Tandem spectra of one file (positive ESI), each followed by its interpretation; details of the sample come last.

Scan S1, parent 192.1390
strong (>30%): 119.050 [C8H7O+] 192.139 [precursor]
medium (5-30%): 100.076 [C5H10NO+] 107.960 110.009 120.053 128.020 135.044
weak (<5%): 50.077 58.066 [C3H8N+] 72.045 100.024 129.020 130.017 133.065 141.971 146.030 149.060 170.973 172.982
Result: Composition C12H18NO+; not identified further. Likely class: Benzene and substituted derivatives. (p = 1.00). Elutes at 237 s.

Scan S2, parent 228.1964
strong (>30%): 81.070 [C6H9+] 83.086 [C6H11+] 95.086 [C7H11+] 109.102 [C8H13+] 175.149 [C13H19+]
medium (5-30%): 55.055 [C4H7+] 67.055 [C5H7+] 69.070 [C5H9+] 85.065 [C5H9O+] 93.070 [C7H9+] 96.089 97.065 [C6H9O+] 97.101 [C7H13+] 105.070 [C8H9+] 107.086 [C8H11+] 111.081 [C7H11O+] 119.086 [C9H11+] 123.117 [C9H15+] 124.087 133.102 [C10H13+] 135.117 [C10H15+] 137.097 147.117 [C11H15+] 151.149 [C11H19+] 176.152 193.160 [C13H21O+] 211.170 [C13H23O2+] 228.196 [precursor]
Result: Composition C13H26NO2+; not identified further. Likely class: Fatty Acyls. (p = 1.00). Elutes at 245 s.

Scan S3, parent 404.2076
strong (>30%): 105.070 [C8H9+] 121.065 [C8H9O+]
medium (5-30%): 69.034 [C4H5O+] 106.074 122.069 129.055 [C6H9O3+] 147.066 [C6H11O4+]
weak (<5%): 57.034 81.034 83.049 85.029 87.044 91.888 93.070 [C7H9+] 99.044 111.045 119.050 267.123 387.181
Result: C22H30NO6+; most likely C22H26O6 as [M+NH4]+. No structure assigned. (p = 0.97). Elutes at 266 s.
Candidates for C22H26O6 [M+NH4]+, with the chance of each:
47% Cc1ccc(C2OC3COC(c4ccc(C)cc4)OC3C(C(O)CO)O2)cc1
9% Cc1ccc(C2OCC(C(O)C(O)C3COC(c4ccc(C)cc4)O3)O2)cc1
4% Cc1ccccc1C1OC2COC(c3ccccc3C)OC2C(C(O)CO)O1
3% Cc1ccc(C2OCC(C3OC(c4ccc(C)cc4)OC3C(O)CO)O2)cc1
37% other

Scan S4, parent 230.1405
strong (>30%): 230.140 [precursor]
medium (5-30%): 124.087 [C6H10N3+]
weak (<5%): 57.071 [C4H9+] 62.061 63.061 65.883 78.089 82.065 [C5H8N+] 107.061 [C6H7N2+] 128.950 148.087 [C8H10N3+] 149.083 [C7H9N4+] 172.087 [C10H10N3+] 189.114 [C10H13N4+]
Result: Composition C12H16N5+; not identified further. Likely class: Diazines. (p = 1.00). Elutes at 273 s.

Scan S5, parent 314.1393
strong (>30%): 268.097 [C16H14NO3+]
medium (5-30%): 269.101 286.108 [C16H16NO4+] 287.111
weak (<5%): 212.108 314.139 [precursor]
Result: C18H19NO4, seen as [M+H]+; assigned to Coumarin 314, CCOC(=O)c1cc2cc3c4c(c2oc1=O)CCCN4CCC3. Likely class: Coumarins and derivatives. (p = 0.94). Elutes at 279 s.
Candidates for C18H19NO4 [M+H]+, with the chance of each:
94% Coumarin 314, CCOC(=O)c1cc2cc3c4c(c2oc1=O)CCCN4CCC3
6% other

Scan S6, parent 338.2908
strong (>30%): 71.086 [C5H11+] 89.060 133.086 195.123 [C8H19O5+] 321.264 [C17H37O5+]
medium (5-30%): 57.070 [C4H9+] 85.101 [C6H13+] 90.063 107.071 [C4H11O3+] 177.113 215.202 296.151 322.269
weak (<5%): 64.978 73.065 87.044 151.097 [C6H15O4+] 225.044 327.227
Result: C17H40NO5+; most likely C17H36O5 as [M+NH4]+. No structure assigned. Likely class: Organooxygen compounds. (p = 0.99). Elutes at 303 s.
Candidates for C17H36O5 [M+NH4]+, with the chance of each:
29% 2-[2-[2-(2-nonoxyethoxy)ethoxy]ethoxy]ethanol, CCCCCCCCCOCCOCCOCCOCCO
18% 2-[2-[2-[2-(7-methyloctoxy)ethoxy]ethoxy]ethoxy]ethanol, CC(C)CCCCCCOCCOCCOCCOCCO
9% 2-[2-[2-[2-(6-methyloctoxy)ethoxy]ethoxy]ethoxy]ethanol, CCC(C)CCCCCOCCOCCOCCOCCO
44% other

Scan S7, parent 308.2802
strong (>30%): 89.060 151.097 [C6H15O4+]
medium (5-30%): 57.070 [C4H9+] 71.086 [C5H11+] 85.101 [C6H13+] 90.977 133.087 152.100 291.254 [C16H35O4+]
weak (<5%): 69.070 70.930 83.086 86.105 90.063 96.859 97.101 107.071 292.257
Result: C16H38NO4+; most likely C16H34O4 as [M+NH4]+. No structure assigned. Likely class: Organooxygen compounds. (p = 0.98). Elutes at 323 s.
Candidates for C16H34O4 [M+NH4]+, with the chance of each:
49% 2-[2-(2-decoxyethoxy)ethoxy]ethanol, CCCCCCCCCCOCCOCCOCCO
14% 2-[2-[2-(8-methylnonoxy)ethoxy]ethoxy]ethanol, CC(C)CCCCCCCOCCOCCOCCO
6% 2-[2-[2-(3-methylnonoxy)ethoxy]ethoxy]ethanol, CCCCCCC(C)CCOCCOCCOCCO
4% 2-[2-[2-(7-methylnonoxy)ethoxy]ethoxy]ethanol, CCC(C)CCCCCCOCCOCCOCCO
27% other

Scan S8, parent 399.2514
strong (>30%): 57.070 [C4H9+] 83.086 [C6H11+] 101.096 [C6H13O+] 199.074 [C6H16O5P+] 299.162 [C12H28O6P+]
medium (5-30%): 55.055 [C4H7+] 59.050 [C3H7O+] 98.984 [H4O4P+] 111.044 [C6H7O2+] 125.000 [C2H6O4P+] 143.011 [C2H8O5P+] 200.077 300.166 399.252 [precursor]
weak (<5%): 58.074 64.978 69.045 71.086 [C5H11+] 85.101 89.060 101.060 102.100 102.998 128.954 129.055 [C6H9O3+] 302.233 311.311 380.318
Result: C18H39O7P, seen as [M+H]+; assigned to Tri(butoxyethyl)phosphate, CCCCOCCOP(=O)(OCCOCCCC)OCCOCCCC. Likely class: Organic phosphoric acids and derivatives. (p = 0.96). Elutes at 334 s.
Candidates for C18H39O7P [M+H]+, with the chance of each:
96% Tri(butoxyethyl)phosphate, CCCCOCCOP(=O)(OCCOCCCC)OCCOCCCC
4% other

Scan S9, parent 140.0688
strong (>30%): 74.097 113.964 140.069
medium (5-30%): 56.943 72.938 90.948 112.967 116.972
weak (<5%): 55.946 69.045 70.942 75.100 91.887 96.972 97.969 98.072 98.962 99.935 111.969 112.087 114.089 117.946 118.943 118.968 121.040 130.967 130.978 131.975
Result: Unknown. Elutes at 354 s.

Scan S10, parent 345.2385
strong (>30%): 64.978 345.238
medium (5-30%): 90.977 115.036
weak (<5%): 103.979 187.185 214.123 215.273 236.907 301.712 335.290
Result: No confident match or formula. Elutes at 355 s.

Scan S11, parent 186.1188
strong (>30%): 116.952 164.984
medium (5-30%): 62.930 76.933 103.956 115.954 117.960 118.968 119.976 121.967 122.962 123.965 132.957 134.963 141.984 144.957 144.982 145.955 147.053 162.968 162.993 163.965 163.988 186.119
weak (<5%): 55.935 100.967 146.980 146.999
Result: Unknown. Elutes at 364 s.

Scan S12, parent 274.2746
strong (>30%): 274.274 [precursor]
medium (5-30%): 57.070 [C4H9+] 59.050 [C3H7O+] 71.086 [C5H11+] 85.101 [C6H13+] 106.087 [C4H12NO2+]
weak (<5%): 57.017 70.066 [C4H8N+] 88.076 [C4H10NO+] 89.060 90.977 91.887 95.991 102.091 [C5H12NO+] 107.071 150.981 152.008 166.068 176.963 256.264 [C16H34NO+]
Result: Composition C16H36NO2+; not identified further. (p = 1.00). Elutes at 366 s.

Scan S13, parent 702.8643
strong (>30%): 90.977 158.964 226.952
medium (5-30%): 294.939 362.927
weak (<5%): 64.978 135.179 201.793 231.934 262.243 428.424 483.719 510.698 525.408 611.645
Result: Unassigned. Elutes at 386 s.

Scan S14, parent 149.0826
strong (>30%): 67.030 [C3H3N2+]
medium (5-30%): 108.056 [C5H6N3+] 108.068 109.064 109.076 [C6H9N2+] 149.083 [precursor]
weak (<5%): 66.034 68.033 81.045 82.053 107.061 110.072 110.084 111.079 122.072 124.968 128.020 134.072
Result: Composition C7H9N4+; not identified further. (p = 1.00). Elutes at 392 s.

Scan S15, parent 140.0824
strong (>30%): 98.072 [C4H8N3+] 122.072 [C6H8N3+] 140.082 [precursor]
medium (5-30%): 58.029 [C2H4NO+] 59.061 [C2H7N2+] 74.097 81.045 [C4H5N2+] 97.076 [C5H9N2+] 99.056 [C4H7N2O+] 99.075 100.087
weak (<5%): 56.050 57.045 [C2H5N2+] 58.066 60.045 70.066 71.061 [C3H7N2+] 72.081 82.065 83.061 95.061 99.092 108.068 111.092 112.087 123.056 123.075 123.092
Result: C6H10N3O+; most likely C6H9N3O as [M+H]+. No structure assigned. (p = 0.84). Elutes at 401 s.

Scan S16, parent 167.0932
strong (>30%): 125.083 [C5H9N4+]
medium (5-30%): 124.087 [C6H10N3+] 126.086 167.093 [precursor]
weak (<5%): 59.061 84.960 85.076 97.076 109.076 [C6H9N2+] 111.092 120.081 126.080 126.103 149.083 150.103
Result: Composition C7H11N4O+; not identified further. Likely class: Organonitrogen compounds. (p = 0.98). Elutes at 401 s.

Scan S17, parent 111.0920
strong (>30%): 111.092 [precursor]
medium (5-30%): 68.050 [C4H6N+] 69.045 [C3H5N2+] 70.066 [C4H8N+] 71.061 [C3H7N2+] 83.061 [C4H7N2+] 85.076 [C4H9N2+] 95.061 [C5H7N2+]
weak (<5%): 54.034 [C3H4N+] 56.050 [C3H6N+] 58.053 58.066 59.061 70.029 77.999 82.053 84.081 [C5H10N+] 87.004 88.004 89.002 93.045 94.065 [C6H8N+] 96.056 96.068 96.081 97.010 97.064 97.076
Result: Composition C6H11N2+; not identified further. (p = 1.00). Elutes at 402 s.

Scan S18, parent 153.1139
strong (>30%): 110.072 [C5H8N3+] 111.079 111.092 [C6H11N2+] 112.087 [C5H10N3+] 153.114 [precursor]
medium (5-30%): 59.061 [C2H7N2+] 70.066 [C4H8N+] 71.061 [C3H7N2+] 72.081 [C4H10N+] 83.061 [C4H7N2+] 85.076 [C4H9N2+] 95.061 [C5H7N2+] 97.076 [C5H9N2+] 109.076 [C6H9N2+] 113.108 [C6H13N2+] 114.103 [C5H12N3+] 126.103 [C6H12N3+] 136.087 [C7H10N3+] 137.108
weak (<5%): 58.066 68.050 [C4H6N+] 69.045 96.081 [C6H10N+] 98.072 [C4H8N3+] 113.091 113.964 135.080 138.067
Result: Composition C7H13N4+; not identified further. (p = 1.00). Elutes at 402 s.

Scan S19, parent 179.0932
strong (>30%): 137.083 [C6H9N4+]
medium (5-30%): 95.061 [C5H7N2+] 138.086 179.093 [precursor]
weak (<5%): 68.050 [C4H6N+] 69.045 81.045 96.056 96.064 97.040 97.076 98.071 110.072 111.092 120.056 [C6H6N3+] 122.072 136.087 138.067 138.080 138.103 139.098 161.083 [C8H9N4+] 162.103
Result: Composition C8H11N4O+; not identified further. (p = 1.00). Elutes at 412 s.

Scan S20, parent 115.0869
strong (>30%): 56.050 [C3H6N+] 70.066 [C4H8N+] 72.081 [C4H10N+] 73.076 [C3H9N2+] 97.076 [C5H9N2+]
medium (5-30%): 55.055 [C4H7+] 57.045 [C2H5N2+] 58.066 [C3H8N+] 59.037 59.061 [C2H7N2+] 60.045 [C2H6NO+] 67.030 [C3H3N2+] 71.061 [C3H7N2+] 74.060 [C3H8NO+] 74.097 75.011 75.056 [C2H7N2O+] 84.064 98.060 [C5H8NO+] 98.097 115.087 [precursor]
weak (<5%): 68.050 71.069 74.080 83.061 99.055 [C4H7N2O+] 99.092 100.039
Result: C5H11N2O+; most likely C5H10N2O as [M+H]+. No structure assigned. (p = 0.90). Elutes at 412 s.

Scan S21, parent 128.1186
strong (>30%): 70.066 [C4H8N+] 111.092 [C6H11N2+]
medium (5-30%): 59.061 [C2H7N2+] 60.045 83.061 [C4H7N2+] 85.076 [C4H9N2+] 112.095 128.119 [precursor]
weak (<5%): 58.066 68.050 71.069 72.081 84.045 84.081 86.060 86.080 86.097 87.092 88.076 100.087 111.056 112.076
Result: Composition C6H14N3+; not identified further. (p = 1.00). Elutes at 414 s.
Candidates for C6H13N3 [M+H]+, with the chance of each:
10% 2-(2-methyl-4,5-dihydroimidazol-1-yl)ethanamine, CC1=NCCN1CCN
90% other

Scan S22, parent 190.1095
strong (>30%): 149.083 [C7H9N4+]
medium (5-30%): 67.030 [C3H3N2+] 80.050 [C5H6N+] 107.061 [C6H7N2+] 108.056 [C5H6N3+] 109.064 109.076 [C6H9N2+] 110.072 [C5H8N3+] 122.072 [C6H8N3+] 124.087 [C6H10N3+] 141.054 148.075 148.087 [C8H10N3+] 148.996 149.014 150.086 150.091 150.103 [C8H12N3+] 151.098 [C7H11N4+] 167.007 167.024 173.082 [C9H9N4+] 190.109 [precursor]
weak (<5%): 83.061 [C4H7N2+] 108.905 123.079 174.090 175.098
Result: Composition C9H12N5+; not identified further. (p = 0.99). Elutes at 415 s.

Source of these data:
Mass spectrometer: Q Exactive
Sample: method: Q Exactive, C18 reverse phase, positive mode; run type: blank
Dataset: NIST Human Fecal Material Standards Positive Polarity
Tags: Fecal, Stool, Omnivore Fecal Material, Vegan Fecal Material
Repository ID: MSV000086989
